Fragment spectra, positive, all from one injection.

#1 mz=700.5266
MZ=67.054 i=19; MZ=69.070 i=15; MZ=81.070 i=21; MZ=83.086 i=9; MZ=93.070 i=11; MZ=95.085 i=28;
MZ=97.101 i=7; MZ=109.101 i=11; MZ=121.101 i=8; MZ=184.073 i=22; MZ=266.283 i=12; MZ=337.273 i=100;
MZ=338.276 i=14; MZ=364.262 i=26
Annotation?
Composition C39H75NO7P+; not identified further. Class: Glycerophospholipids. (p = 1.00). Observed at 622 s.

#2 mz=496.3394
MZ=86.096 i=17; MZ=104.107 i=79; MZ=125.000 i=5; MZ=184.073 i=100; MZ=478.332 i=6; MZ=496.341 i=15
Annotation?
Level 3: LPC 16:0 | C24H50NO7P | [M+H]+. Observed at 630 s.

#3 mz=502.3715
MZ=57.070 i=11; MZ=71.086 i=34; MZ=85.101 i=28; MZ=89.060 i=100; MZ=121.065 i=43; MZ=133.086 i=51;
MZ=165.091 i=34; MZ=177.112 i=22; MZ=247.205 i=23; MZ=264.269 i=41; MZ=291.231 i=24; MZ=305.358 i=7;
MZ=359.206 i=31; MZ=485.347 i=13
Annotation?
Composition C27H52NO7+; not identified further. Class: Benzene and substituted derivatives. (p = 1.00). Observed at 633 s.

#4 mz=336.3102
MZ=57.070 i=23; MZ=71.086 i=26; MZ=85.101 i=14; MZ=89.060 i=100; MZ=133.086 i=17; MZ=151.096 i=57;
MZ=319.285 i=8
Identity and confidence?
Triethylene Glycol Monododecyl Ether, CCCCCCCCCCCCOCCOCCOCCO or a close isomer (C18H38O4, [M+NH4]+). (p = 0.97). Observed at 639 s.
Candidates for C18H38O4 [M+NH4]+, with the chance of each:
  44% Triethylene Glycol Monododecyl Ether, CCCCCCCCCCCCOCCOCCOCCO
  3% 2-[2-[2-(10-methylundecoxy)ethoxy]ethoxy]ethanol, CC(C)CCCCCCCCCOCCOCCOCCO
  53% none of these

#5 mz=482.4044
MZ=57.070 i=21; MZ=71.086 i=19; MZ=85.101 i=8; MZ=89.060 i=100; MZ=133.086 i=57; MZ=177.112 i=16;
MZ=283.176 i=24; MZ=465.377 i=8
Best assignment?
C25H56NO7+; most likely C25H52O7 as [M+NH4]+. No structure assigned. (p = 0.97). Observed at 641 s.
Candidates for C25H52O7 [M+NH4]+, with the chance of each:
  30% CCCCCCCCCCCCCOCCOCCOCCOCCOCCOCCO
  11% CC(C)CCCCCCCCCCOCCOCCOCCOCCOCCOCCO
  59% none of these

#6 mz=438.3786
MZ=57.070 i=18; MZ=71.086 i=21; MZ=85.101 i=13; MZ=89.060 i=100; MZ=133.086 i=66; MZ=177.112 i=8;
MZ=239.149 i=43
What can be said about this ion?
C23H52NO6+; most likely C23H48O6 as [M+NH4]+. No structure assigned. Class: Organooxygen compounds. (p = 0.91). Observed at 641 s.
Candidates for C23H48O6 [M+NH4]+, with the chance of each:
  30% 2-[2-[2-[2-(2-tridecoxyethoxy)ethoxy]ethoxy]ethoxy]ethanol, CCCCCCCCCCCCCOCCOCCOCCOCCOCCO
  7% CCCCCCCCCCCC(C)OCCOCCOCCOCCOCCO (in silico)
  63% none of these

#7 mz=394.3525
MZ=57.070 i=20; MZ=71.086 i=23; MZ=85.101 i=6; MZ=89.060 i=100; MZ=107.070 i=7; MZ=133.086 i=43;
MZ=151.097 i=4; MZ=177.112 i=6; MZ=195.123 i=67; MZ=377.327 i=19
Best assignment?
C21H48NO5+; most likely C21H44O5 as [M+NH4]+. No structure assigned. (p = 0.99). Observed at 642 s.
Candidates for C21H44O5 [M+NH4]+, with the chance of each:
  30% 2-[2-[2-(2-tridecoxyethoxy)ethoxy]ethoxy]ethanol, CCCCCCCCCCCCCOCCOCCOCCOCCO
  5% 2-[2-[2-[2-(11-methyldodecoxy)ethoxy]ethoxy]ethoxy]ethanol, CC(C)CCCCCCCCCCOCCOCCOCCOCCO
  65% none of these

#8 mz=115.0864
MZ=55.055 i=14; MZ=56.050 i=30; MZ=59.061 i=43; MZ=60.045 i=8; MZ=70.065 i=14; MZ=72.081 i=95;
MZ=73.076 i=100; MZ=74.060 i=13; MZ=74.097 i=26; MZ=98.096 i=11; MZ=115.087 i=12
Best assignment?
C5H11N2O+; most likely C5H10N2O as [M+H]+. No structure assigned. (p = 0.92). Observed at 646 s.

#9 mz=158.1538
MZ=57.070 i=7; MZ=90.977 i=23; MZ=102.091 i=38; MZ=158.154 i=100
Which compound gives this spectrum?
C9H20NO+; most likely C9H19NO as [M+H]+. No structure assigned. (p = 0.99). Observed at 647 s.

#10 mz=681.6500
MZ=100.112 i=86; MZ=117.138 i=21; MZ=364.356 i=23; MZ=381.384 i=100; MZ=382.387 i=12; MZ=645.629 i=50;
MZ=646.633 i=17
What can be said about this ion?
C42H85N2O4+; most likely C42H84N2O4 as [M+H]+. No structure assigned. (p = 0.98). Observed at 650 s.
Candidates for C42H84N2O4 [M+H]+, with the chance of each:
  30% CCCCCCC(O)CCCCCCCCCCC(=O)NCCCCCCNC(=O)CCCCCCCCCCC(O)CCCCCC
  70% none of these

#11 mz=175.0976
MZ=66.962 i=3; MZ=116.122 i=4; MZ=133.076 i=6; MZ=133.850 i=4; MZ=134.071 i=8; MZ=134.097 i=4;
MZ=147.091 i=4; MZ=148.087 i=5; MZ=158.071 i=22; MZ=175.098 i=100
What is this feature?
Composition C9H11N4+; not identified further. (p = 1.00). Observed at 658 s.

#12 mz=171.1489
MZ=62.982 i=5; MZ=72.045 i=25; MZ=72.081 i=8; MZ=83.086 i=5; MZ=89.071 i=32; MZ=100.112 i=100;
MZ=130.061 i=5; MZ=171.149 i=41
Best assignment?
C9H19N2O+; most likely C9H18N2O as [M+H]+. No structure assigned. (p = 0.92). Observed at 678 s.

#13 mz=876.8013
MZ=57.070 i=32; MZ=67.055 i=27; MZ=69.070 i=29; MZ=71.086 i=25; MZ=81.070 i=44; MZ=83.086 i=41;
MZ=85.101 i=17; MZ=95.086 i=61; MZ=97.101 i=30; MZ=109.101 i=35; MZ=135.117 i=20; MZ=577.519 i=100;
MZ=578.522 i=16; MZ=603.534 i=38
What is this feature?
[M+NH4]+ of TG 52:2, C55H102O6 (rule-based lipid annotation). Only the total of carbons and double bonds is known. Observed at 711 s.

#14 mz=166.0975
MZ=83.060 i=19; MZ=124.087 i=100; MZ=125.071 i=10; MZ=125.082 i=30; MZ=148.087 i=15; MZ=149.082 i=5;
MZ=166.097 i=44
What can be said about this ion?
C8H12N3O+; most likely C8H11N3O as [M+H]+. No structure assigned. (p = 0.89). Observed at 711 s.
Candidates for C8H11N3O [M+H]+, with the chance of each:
  9% N-(2,5-dimethylpyrimidin-4-yl)acetamide, CC(=O)Nc1nc(C)ncc1C (in silico)
  4% CC(=O)Nc1cnc(C)nc1C (in silico)
  4% CC(=O)Nc1nc(C)cnc1C (in silico)
  83% none of these

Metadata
Acquired on: Q Exactive
Run type: blank
Method: Kinetex 1.3 um C18
Data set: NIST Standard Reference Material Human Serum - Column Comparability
Keywords: GNPS, NIST, Serum, Chromatography
